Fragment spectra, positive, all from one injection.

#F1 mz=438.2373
m/z 91.0495 I 0.024
m/z 112.1097 I 0.024
m/z 119.0453 I 0.099
m/z 129.1336 I 0.030
m/z 147.0407 I 1.000 C7H5N3O+•
m/z 148.0439 I 0.109
m/z 201.0537 I 0.028
m/z 203.1131 I 0.061
m/z 204.0987 I 0.605 C12H14NO2+
m/z 205.1023 I 0.072
m/z 206.1044 I 0.018
m/z 218.1163 I 0.032
m/z 221.1244 I 0.018
m/z 274.1882 I 0.022 C16H24N3O+
m/z 275.1743 I 0.096 C16H23N2O2+
m/z 276.1788 I 0.022
m/z 291.0622 I 0.016
m/z 292.1989 I 0.177
m/z 293.2041 I 0.017
m/z 323.0901 I 0.019
m/z 349.1221 I 0.017
m/z 438.2308 I 0.018 C25H32N3O4+ precursor
What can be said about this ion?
Level 3: C25H31N3O4 | [M+H]+ | Dicoumaroyl Spermidine or isomer | O=C(C=Cc1ccc(O)cc1)NCCCCNCCCNC(=O)C=Cc1ccc(O)cc1. (Benzenoids / Benzene and substituted derivatives). It comes off at 3.7 min.

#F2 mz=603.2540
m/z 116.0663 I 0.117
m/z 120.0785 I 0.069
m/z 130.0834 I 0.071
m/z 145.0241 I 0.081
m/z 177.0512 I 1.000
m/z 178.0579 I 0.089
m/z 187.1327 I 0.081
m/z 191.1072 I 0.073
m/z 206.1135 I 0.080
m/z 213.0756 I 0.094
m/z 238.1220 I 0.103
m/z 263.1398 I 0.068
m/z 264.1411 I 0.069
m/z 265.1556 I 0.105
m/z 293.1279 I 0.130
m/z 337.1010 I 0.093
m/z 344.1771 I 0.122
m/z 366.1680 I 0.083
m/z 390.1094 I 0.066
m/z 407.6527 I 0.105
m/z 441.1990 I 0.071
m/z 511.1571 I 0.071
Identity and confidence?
No annotation. It comes off at 3.9 min.

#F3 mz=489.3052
m/z 86.0931 I 0.110
m/z 105.0309 I 0.022
m/z 116.0662 I 0.186
m/z 120.0775 I 0.539
m/z 121.0811 I 0.046
m/z 130.0495 I 0.024
m/z 145.0579 I 0.022
m/z 166.1140 I 0.021
m/z 178.1207 I 0.025
m/z 187.1004 I 0.021
m/z 199.1726 I 0.036
m/z 215.0773 I 0.030
m/z 229.1519 I 0.167 C11H21N2O3+
m/z 233.1611 I 1.000 C14H21N2O+
m/z 234.1650 I 0.133
m/z 246.1155 I 0.021
m/z 261.1563 I 0.381 C15H21N2O2+
m/z 262.1589 I 0.087
m/z 270.1450 I 0.021
m/z 323.1313 I 0.033
m/z 387.0757 I 0.029
m/z 421.0700 I 0.020
What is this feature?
Likely formula C26H40N4O5 ([M+H]+, ion C26H41N4O5+). Class: Polypeptides. Estimated probability 0.97. It comes off at 4.1 min.

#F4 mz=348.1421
m/z 107.0448 I 0.168
m/z 107.0844 I 0.098 C8H11+
m/z 149.0501 I 0.118
m/z 154.0679 I 0.099
m/z 179.0816 I 0.199
m/z 207.0763 I 0.187
m/z 208.0823 I 0.110
m/z 210.0648 I 0.203 C14H10O2+•
m/z 211.0775 I 0.106
m/z 221.0944 I 0.353 C16H13O+
m/z 225.0874 I 0.673 C15H13O2+
m/z 231.0773 I 0.110 C17H11O+
m/z 239.1075 I 0.112
m/z 249.0892 I 0.599 C17H13O2+ (loss of CH9NO4)
m/z 250.0905 I 0.153
m/z 252.0789 I 0.096
m/z 253.0851 I 0.377
m/z 254.0896 I 0.139
m/z 267.0985 I 1.000 C17H15O3+ (loss of CH7NO3)
m/z 268.1005 I 0.240
m/z 277.0852 I 0.251
m/z 295.0938 I 0.379 C18H15O4+ (loss of 2 H2O + NH3)
Annotation?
Likely formula C18H18O6 ([M+NH4]+, ion C18H22NO6+). Estimated probability 0.94. It comes off at 4.1 min.

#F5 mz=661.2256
m/z 110.0663 I 0.050
m/z 116.0682 I 0.061
m/z 155.1127 I 0.049
m/z 180.0977 I 0.051
m/z 203.1021 I 0.050
m/z 217.1528 I 0.039
m/z 253.0945 I 0.043
m/z 267.1008 I 0.208
m/z 285.1115 I 0.107
m/z 295.0926 I 1.000 C18H15O4+
m/z 296.0993 I 0.186 C18H16O4+•
m/z 298.0995 I 0.039
m/z 302.1483 I 0.041
m/z 313.1005 I 0.161
m/z 333.1716 I 0.114
m/z 337.1028 I 0.042 C20H17O5+
m/z 348.1425 I 0.058
m/z 353.1021 I 0.048 C13H21O11+
m/z 407.1888 I 0.051
m/z 435.2169 I 0.038
m/z 447.2142 I 0.047 C28H31O5+
m/z 458.0497 I 0.038
What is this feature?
The ion is C36H37O12+. This ion alone may not settle the call. Estimated probability 0.92. It comes off at 4.1 min.

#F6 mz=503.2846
m/z 77.0367 I 0.027
m/z 86.0918 I 0.089
m/z 94.0820 I 0.026
m/z 100.0700 I 0.036
m/z 112.1100 I 0.110 C7H14N+
m/z 116.0673 I 0.168
m/z 117.0727 I 0.042
m/z 120.0773 I 0.273
m/z 121.0997 I 0.036
m/z 126.1244 I 0.072
m/z 137.0559 I 0.037
m/z 169.1291 I 0.312
m/z 170.1328 I 0.032
m/z 197.1257 I 0.086 C10H17N2O2+
m/z 213.1572 I 1.000 C11H21N2O2+
m/z 214.1616 I 0.098
m/z 215.1397 I 0.027
m/z 241.1530 I 0.203 C12H21N2O3+
m/z 263.1395 I 0.160 C19H19O+
m/z 264.1397 I 0.035
m/z 275.1354 I 0.028
m/z 492.2251 I 0.028
Identity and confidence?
The ion is C26H39N4O6+. Estimated probability 0.96. It comes off at 4.2 min.

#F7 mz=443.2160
m/z 94.0488 I 0.031
m/z 117.0312 I 0.100 C8H5O+
m/z 121.0620 I 0.043
m/z 124.0683 I 0.029
m/z 134.0318 I 0.031
m/z 137.0540 I 0.070 C3H9N2O4+
m/z 145.0249 I 0.536
m/z 149.0576 I 0.090 C9H9O2+
m/z 168.0661 I 0.027
m/z 173.1255 I 0.036
m/z 177.0520 I 1.000 C10H9O3+
m/z 178.0540 I 0.088
m/z 179.0568 I 0.031
m/z 197.0905 I 0.030
m/z 233.1279 I 0.030
m/z 242.0816 I 0.029
m/z 250.1403 I 0.192 C14H20NO3+
m/z 261.1735 I 0.029
m/z 267.1724 I 0.130 C19H23O+
m/z 317.1055 I 0.029
m/z 327.1328 I 0.035
m/z 378.2186 I 0.028
Best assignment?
The ion is C24H31N2O6+. Class: Cinnamic acids and derivatives. Estimated probability 0.95. It comes off at 4.2 min.

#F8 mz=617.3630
m/z 116.0670 I 0.088
m/z 163.0689 I 0.087 C5H11N2O4+
m/z 169.1314 I 0.090 C9H17N2O+
m/z 196.1395 I 0.118 C5H18N5O3+
m/z 197.1276 I 0.129 C10H17N2O2+
m/z 198.1292 I 0.084
m/z 214.1524 I 1.000 C10H20N3O2+
m/z 224.1343 I 0.211
m/z 242.1500 I 0.546
m/z 248.1194 I 0.104
m/z 263.1370 I 0.965 C14H19N2O3+
m/z 264.1370 I 0.096 C18H18NO+
m/z 297.1212 I 0.082 C17H17N2O3+
m/z 337.2310 I 0.091
m/z 338.2094 I 0.086 C22H28NO2+
m/z 345.1062 I 0.088 C17H17N2O6+
m/z 355.2321 I 0.508
m/z 356.2295 I 0.076 C21H30N3O2+
m/z 365.1438 I 0.071
m/z 366.1342 I 0.070
m/z 376.2225 I 0.094 C25H30NO2+
m/z 497.2057 I 0.071
What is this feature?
Likely formula C31H48N6O7 ([M+H]+, ion C31H49N6O7+). Class: Polypeptides. Estimated probability 0.90. It comes off at 4.3 min.

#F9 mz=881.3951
m/z 117.0285 I 0.015
m/z 145.0235 I 0.029
m/z 177.0503 I 0.524 C8H7N3O2+•
m/z 178.0560 I 0.063
m/z 248.1214 I 0.031
m/z 263.1343 I 0.013
m/z 265.1524 I 0.599 C14H21N2O3+
m/z 266.1565 I 0.087
m/z 267.1584 I 0.012
m/z 291.1340 I 0.098 C20H19O2+
m/z 292.1349 I 0.026
m/z 423.1950 I 0.019
m/z 439.1770 I 0.016
m/z 439.2258 I 0.012
m/z 441.2001 I 1.000
m/z 442.2015 I 0.260
m/z 443.2013 I 0.049
m/z 445.2307 I 0.016
m/z 463.1792 I 0.218
m/z 463.3056 I 0.011
m/z 464.1832 I 0.069
m/z 472.1562 I 0.011
What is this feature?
The ion is C48H57N4O12+. Estimated probability 0.97. It comes off at 4.4 min.

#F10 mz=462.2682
m/z 120.0756 I 0.044
m/z 130.0872 I 0.016
m/z 135.0704 I 0.017
m/z 138.0878 I 0.018
m/z 146.0551 I 0.019
m/z 151.0626 I 0.016
m/z 172.1280 I 0.020
m/z 227.1363 I 0.028
m/z 252.1734 I 0.021
m/z 267.1297 I 0.020
m/z 269.0861 I 0.029
m/z 285.1752 I 0.022
m/z 286.0709 I 0.018
m/z 294.2090 I 0.016
m/z 335.2020 I 0.017
m/z 351.1723 I 0.028
m/z 362.1657 I 0.018
m/z 364.1809 I 0.019
m/z 389.2485 I 1.000 C24H37O2S+ (loss of C2H3NO2)
m/z 390.2518 I 0.268
m/z 428.2568 I 0.019
m/z 462.2734 I 0.094
Which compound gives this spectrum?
The ion is C26H40NO4S+. Possibly formed in the source. Estimated probability 0.97. It comes off at 4.7 min.

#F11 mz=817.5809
m/z 159.1139 I 0.030
m/z 161.1268 I 0.030
m/z 173.1301 I 0.013
m/z 181.1176 I 0.018
m/z 193.1182 I 0.013
m/z 195.1358 I 0.014
m/z 215.1768 I 0.012
m/z 247.1671 I 0.016
m/z 313.2146 I 0.018
m/z 319.2391 I 0.024
m/z 337.2511 I 0.111 C24H33O+
m/z 338.2523 I 0.018
m/z 343.2574 I 0.023
m/z 353.2460 I 0.026
m/z 355.2603 I 1.000 C24H35O2+
m/z 356.2639 I 0.239
m/z 357.2663 I 0.036
m/z 373.2710 I 0.733 C24H37O3+
m/z 374.2743 I 0.187
m/z 375.2765 I 0.028
m/z 391.2817 I 0.044 C24H39O4+
m/z 392.2839 I 0.016
What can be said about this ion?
The ion is C48H81O10+. Estimated probability 1.00. It comes off at 5.1 min.
Possible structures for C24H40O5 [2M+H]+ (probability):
- cholic acid, CC(CCC(=O)O)C1CCC2C3C(O)CC4CC(O)CCC4(C)C3CC(O)C12C: 0.30
- something else: 0.70

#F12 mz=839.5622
m/z 177.0488 I 0.017
m/z 229.0670 I 0.014
m/z 355.2682 I 0.038
m/z 356.2699 I 0.016
m/z 373.2744 I 0.018
m/z 374.2735 I 0.033
m/z 429.2628 I 0.036
m/z 430.2664 I 0.016
m/z 431.2751 I 1.000 C26H39O5+
m/z 431.4417 I 0.014
m/z 432.2780 I 0.276
m/z 433.2472 I 0.013
m/z 433.2850 I 0.039
m/z 434.2869 I 0.013
m/z 449.2873 I 0.100 C26H41O6+
m/z 450.3095 I 0.015
m/z 603.2692 I 0.014
m/z 615.2674 I 0.013
m/z 632.4332 I 0.022
m/z 632.9167 I 0.049
m/z 641.9080 I 0.014
m/z 654.9763 I 0.016
Which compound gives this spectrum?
The ion is C48H80NaO10+. Class: Steroids and steroid derivatives. Estimated probability 1.00. It comes off at 5.1 min.

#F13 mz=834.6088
m/z 177.0606 I 0.056
m/z 234.1451 I 0.062 C14H20NO2+
m/z 337.2549 I 0.073 C17H37O6+
m/z 355.2615 I 0.803 C24H35O2+
m/z 356.2647 I 0.191
m/z 357.2661 I 0.072
m/z 371.2585 I 0.074
m/z 373.2709 I 1.000 C24H37O3+
m/z 374.2714 I 0.358
m/z 389.2613 I 0.122
m/z 392.2874 I 0.071
m/z 425.2927 I 0.058
m/z 426.3191 I 0.640 C24H44NO5+
m/z 427.3300 I 0.149 C32H43+
m/z 429.2634 I 0.496 C19H41O10+
m/z 430.2594 I 0.242 C18H40NO10+
m/z 431.2733 I 0.405 C26H39O5+
m/z 432.2746 I 0.073
m/z 447.1634 I 0.071
m/z 447.2758 I 0.083
m/z 449.2888 I 0.176 C29H39NO3+•
m/z 777.4426 I 0.063
Identity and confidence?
Best ion formula, uncertain: C48H84NO10+. This ion alone may not settle the call. Estimated probability 0.88. It comes off at 5.5 min.

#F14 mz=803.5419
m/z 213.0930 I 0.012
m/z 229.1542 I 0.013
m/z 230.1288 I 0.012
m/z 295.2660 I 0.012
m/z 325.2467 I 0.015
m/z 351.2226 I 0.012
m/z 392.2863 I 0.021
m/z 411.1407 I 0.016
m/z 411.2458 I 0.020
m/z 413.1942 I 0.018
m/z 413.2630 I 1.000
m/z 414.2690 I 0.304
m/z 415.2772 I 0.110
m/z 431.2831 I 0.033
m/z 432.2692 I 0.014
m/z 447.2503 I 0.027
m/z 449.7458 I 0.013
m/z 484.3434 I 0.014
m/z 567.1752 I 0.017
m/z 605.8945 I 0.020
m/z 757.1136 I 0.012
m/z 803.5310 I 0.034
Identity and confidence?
The ion is C48H76NaO8+. Estimated probability 1.00. It comes off at 5.8 min.

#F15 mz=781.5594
m/z 145.0958 I 0.013
m/z 215.1749 I 0.025
m/z 245.1493 I 0.031
m/z 293.2434 I 0.039
m/z 309.2553 I 0.386 C23H33+
m/z 310.2594 I 0.090
m/z 319.2380 I 0.026
m/z 327.2632 I 0.014
m/z 337.2503 I 0.155 C24H33O+
m/z 338.2544 I 0.052
m/z 355.2607 I 0.722 C24H35O2+
m/z 356.2645 I 0.203
m/z 357.2648 I 0.024
m/z 373.2708 I 1.000 C24H37O3+
m/z 374.2744 I 0.217
m/z 375.2797 I 0.037
m/z 387.1902 I 0.014
m/z 391.2808 I 0.454 C24H39O4+
m/z 392.2853 I 0.101
m/z 393.2902 I 0.014
Annotation?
The ion is C48H77O8+. Class: Steroids and steroid derivatives. Estimated probability 1.00. It comes off at 6.0 min.

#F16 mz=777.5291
m/z 119.0808 I 0.018
m/z 307.2365 I 0.016
m/z 325.2498 I 0.191 C23H33O+
m/z 326.2573 I 0.028
m/z 327.2543 I 0.018
m/z 335.2365 I 0.039
m/z 353.2458 I 0.064 C24H33O2+
m/z 354.2540 I 0.031
m/z 355.2586 I 0.063 C24H35O2+
m/z 356.2600 I 0.019
m/z 365.1326 I 0.016
m/z 371.2555 I 1.000 C24H35O3+
m/z 372.2586 I 0.208
m/z 373.2680 I 0.156 C24H37O3+
m/z 374.2673 I 0.016
m/z 389.2653 I 0.184 C24H37O4+
m/z 390.2682 I 0.054
m/z 391.2828 I 0.037
m/z 415.2087 I 0.030
m/z 437.1924 I 0.244 C26H29O6+
m/z 438.1989 I 0.047
m/z 439.2043 I 0.014
Annotation?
The ion is C48H73O8+. Class: Steroids and steroid derivatives. Estimated probability 0.98. It comes off at 6.0 min.

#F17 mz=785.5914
m/z 131.0648 I 0.037
m/z 207.1365 I 0.029
m/z 215.1668 I 0.039
m/z 243.2136 I 0.023
m/z 275.2038 I 0.027
m/z 299.2583 I 0.037
m/z 337.0956 I 0.043
m/z 337.2507 I 0.032
m/z 339.2604 I 0.047
m/z 340.2460 I 0.023
m/z 340.2803 I 0.030
m/z 355.2634 I 0.100
m/z 356.2672 I 0.055
m/z 357.2758 I 1.000 C24H37O2+
m/z 358.2844 I 0.171 C24H38O2+•
m/z 359.2852 I 0.048
m/z 373.2718 I 0.129 C24H37O3+
m/z 375.2861 I 0.047 C24H39O3+
m/z 376.2932 I 0.026
m/z 391.2395 I 0.025
m/z 393.2538 I 0.072 C30H33+
m/z 445.2329 I 0.050
Annotation?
The ion is C48H81O8+. Class: Steroids and steroid derivatives. Estimated probability 0.99. It comes off at 6.4 min.

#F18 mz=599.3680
m/z 128.0458 I 0.021
m/z 131.0798 I 0.038
m/z 146.0567 I 0.699
m/z 147.0601 I 0.067
m/z 159.1165 I 0.024
m/z 174.0526 I 0.542 C10H8NO2+
m/z 175.0554 I 0.049
m/z 192.0625 I 1.000 C10H10NO3+
m/z 193.0666 I 0.104
m/z 193.1164 I 0.021
m/z 210.1330 I 0.025
m/z 214.0459 I 0.025
m/z 241.1921 I 0.022
m/z 245.1497 I 0.079 C16H21O2+
m/z 269.2009 I 0.023
m/z 319.2431 I 0.049 C17H35O5+
m/z 337.2539 I 0.028
m/z 338.2520 I 0.032
m/z 355.2616 I 0.818 C24H35O2+
m/z 356.2633 I 0.216
m/z 357.2688 I 0.023
m/z 457.2258 I 0.029
What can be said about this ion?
Likely formula C34H47NO7 ([M+NH4]+, ion C34H51N2O7+). Estimated probability 0.95. It comes off at 6.4 min.
Possible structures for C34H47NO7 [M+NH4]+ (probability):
- CC(CCC(=O)O)C1CCC2C3C(O)CC4CC(OC(=O)CC5C(=O)Nc6ccccc65)CCC4(C)C3CC(O)C12C (in silico): 0.15
- something else: 0.85

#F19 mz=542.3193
m/z 81.0597 I 0.015
m/z 86.0912 I 0.045
m/z 104.1023 I 0.319
m/z 135.1154 I 0.013
m/z 146.9780 I 0.175
m/z 164.9870 I 0.025
m/z 184.0704 I 0.143
m/z 216.9749 I 0.015
m/z 240.1016 I 0.017
m/z 337.2014 I 0.013
m/z 337.2711 I 0.172 C21H37O3+
m/z 338.2779 I 0.029
m/z 339.2808 I 0.025
m/z 340.2691 I 0.013
m/z 359.2546 I 0.018
m/z 439.2184 I 0.024
m/z 473.1878 I 0.025
m/z 483.2455 I 1.000 C23H41NaO7P+ (loss of C3H9N)
m/z 484.2471 I 0.256
m/z 485.2485 I 0.054
m/z 502.3242 I 0.025
m/z 542.3221 I 0.106 C26H50NNaO7P+ precursor
Identity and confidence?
Likely formula C26H50NO7P ([M+Na]+, ion C26H50NNaO7P+). Class: Glycerophospholipids. Estimated probability 0.99. It comes off at 6.5 min.

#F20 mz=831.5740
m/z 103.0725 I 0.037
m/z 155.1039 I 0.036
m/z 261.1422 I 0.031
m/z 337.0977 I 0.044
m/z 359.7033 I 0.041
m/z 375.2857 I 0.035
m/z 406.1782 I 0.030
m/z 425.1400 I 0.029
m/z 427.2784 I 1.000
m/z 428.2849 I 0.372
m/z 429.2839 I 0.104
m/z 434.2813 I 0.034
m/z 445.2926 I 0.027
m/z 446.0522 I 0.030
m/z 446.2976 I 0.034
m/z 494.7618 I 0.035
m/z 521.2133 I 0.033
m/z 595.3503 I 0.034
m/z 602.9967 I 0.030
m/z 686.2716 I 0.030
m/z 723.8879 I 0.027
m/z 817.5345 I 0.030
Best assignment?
The ion is C50H80NaO8+. Estimated probability 0.96. It comes off at 6.9 min.

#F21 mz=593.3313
m/z 180.0754 I 0.031
m/z 180.0995 I 0.281 C10H14NO2+
m/z 181.1034 I 0.064
m/z 182.1035 I 0.020
m/z 213.0004 I 0.023
m/z 222.8794 I 0.021
m/z 250.1058 I 0.021
m/z 255.2314 I 0.023
m/z 273.1599 I 0.019
m/z 281.1317 I 0.020
m/z 293.2068 I 0.048 C18H29O3+
m/z 301.1513 I 1.000 C17H21N2O3+
m/z 302.1537 I 0.179
m/z 302.1926 I 0.021
m/z 303.1469 I 0.028
m/z 337.1028 I 0.086 C20H17O5+
m/z 338.1052 I 0.045
m/z 349.0941 I 0.032
m/z 365.1340 I 0.054 C22H21O5+
m/z 370.3005 I 0.020
m/z 388.2712 I 0.020
m/z 447.1469 I 0.021
Annotation?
Likely formula C33H44N4O6 ([M+H]+, ion C33H45N4O6+). Class: Tetrapyrroles and derivatives. Estimated probability 0.94. It comes off at 7.2 min.
Possible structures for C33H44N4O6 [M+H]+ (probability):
- Urobilinogen, CCC1=C(C)C(Cc2[nH]c(Cc3[nH]c(CC4NC(=O)C(C)=C4CC)c(C)c3CCC(=O)O)c(CCC(=O)O)c2C)NC1=O: 0.45
- something else: 0.55

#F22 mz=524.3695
m/z 86.0885 I 0.083
m/z 89.0576 I 0.062
m/z 118.0713 I 0.057
m/z 170.1075 I 0.064
m/z 171.0974 I 0.058
m/z 184.0700 I 1.000 C5H15NO4P+
m/z 191.1776 I 0.067 C14H23+
m/z 205.0976 I 0.077
m/z 210.0494 I 0.061 C6H13NO5P+
m/z 212.0705 I 0.076
m/z 229.1543 I 0.072
m/z 244.0566 I 0.066
m/z 245.1096 I 0.058
m/z 258.1425 I 0.071 C9H25NO5P+
m/z 268.1061 I 0.057 C13H19NO3P+
m/z 275.2007 I 0.074
m/z 330.2347 I 0.070
m/z 337.1102 I 0.118
m/z 382.1340 I 0.063
m/z 394.2571 I 0.064
m/z 411.2399 I 0.062
m/z 465.2559 I 0.060
What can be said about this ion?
The ion is C26H55NO7P+. Class: Glycerophospholipids. Estimated probability 1.00. It comes off at 7.3 min.

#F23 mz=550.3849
m/z 104.1035 I 0.095
m/z 131.0646 I 0.058
m/z 131.0809 I 0.046
m/z 184.0699 I 1.000 C9H12O4+•
m/z 186.0777 I 0.061
m/z 189.1265 I 0.045 C13H17O+
m/z 213.0097 I 0.051
m/z 223.1142 I 0.040
m/z 258.1055 I 0.064 C8H21NO6P+
m/z 271.1584 I 0.057
m/z 294.0602 I 0.042
m/z 307.2235 I 0.042
m/z 319.0614 I 0.049
m/z 337.1008 I 0.188
m/z 338.1105 I 0.103
m/z 345.2316 I 0.049
m/z 357.2325 I 0.048
m/z 367.3182 I 0.070 C23H43O3+
m/z 383.2102 I 0.044
m/z 414.2016 I 0.040
m/z 453.2846 I 0.045
m/z 532.3715 I 0.076 C28H55NO6P+ (loss of H2O)
Identity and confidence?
The ion is C28H57NO7P+. Class: Glycerophospholipids. Estimated probability 1.00. It comes off at 7.5 min.

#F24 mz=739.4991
m/z 86.0928 I 0.105
m/z 116.0659 I 0.300
m/z 120.0756 I 0.344 C3H10N3O2+
m/z 121.0751 I 0.094 C7H9N2+
m/z 133.0809 I 0.099
m/z 139.0742 I 0.065 C8H11O2+
m/z 233.1631 I 0.228 C14H21N2O+
m/z 261.1593 I 0.301 C20H21+
m/z 262.1515 I 0.071 C14H20N3O2+
m/z 263.1349 I 1.000 C14H19N2O3+
m/z 336.1925 I 0.065 C22H26NO2+
m/z 346.2721 I 0.213 C22H36NO2+
m/z 355.2628 I 0.068
m/z 364.2781 I 0.236
m/z 376.2356 I 0.071
m/z 459.3569 I 0.578 C33H47O+
m/z 460.3506 I 0.228
m/z 471.3456 I 0.068
m/z 477.3636 I 0.131 C28H49N2O4+
m/z 624.4442 I 0.106 C41H58N3O2+
m/z 737.2700 I 0.066
m/z 737.5003 I 0.088
Annotation?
Likely formula C42H66N4O7 ([M+H]+, ion C42H67N4O7+). Class: Carboxylic acids and derivatives. Estimated probability 0.92. It comes off at 8.1 min.

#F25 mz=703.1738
m/z 99.0738 I 0.115
m/z 115.0709 I 0.220
m/z 117.0867 I 0.180
m/z 133.0795 I 0.101
m/z 137.1007 I 0.099
m/z 157.1233 I 0.132
m/z 161.0786 I 0.087 C7H13O4+
m/z 163.0726 I 0.269
m/z 175.1297 I 0.295
m/z 177.1048 I 0.132 C12H14F+
m/z 184.0668 I 0.255
m/z 186.1225 I 0.097 C8H16N3O2+
m/z 233.1712 I 0.264
m/z 291.2047 I 0.100
m/z 360.7870 I 0.101
m/z 365.1365 I 1.000
m/z 427.2863 I 0.102
m/z 449.2799 I 0.092
m/z 558.3974 I 0.099
m/z 653.4046 I 0.096
m/z 695.4425 I 0.096
m/z 699.9849 I 0.121
What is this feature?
C25H29F2N8O14+ fits the precursor and fragments; [M+H]+ of C25H28F2N8O14. Structure not assigned. It comes off at 8.8 min.

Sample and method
Species: Mus musculus
Instrument: maXis
Material: feces
Strain: C57BL/6NHsd
Title: Letrozole Treated Mice Fecal Metabolome
Repository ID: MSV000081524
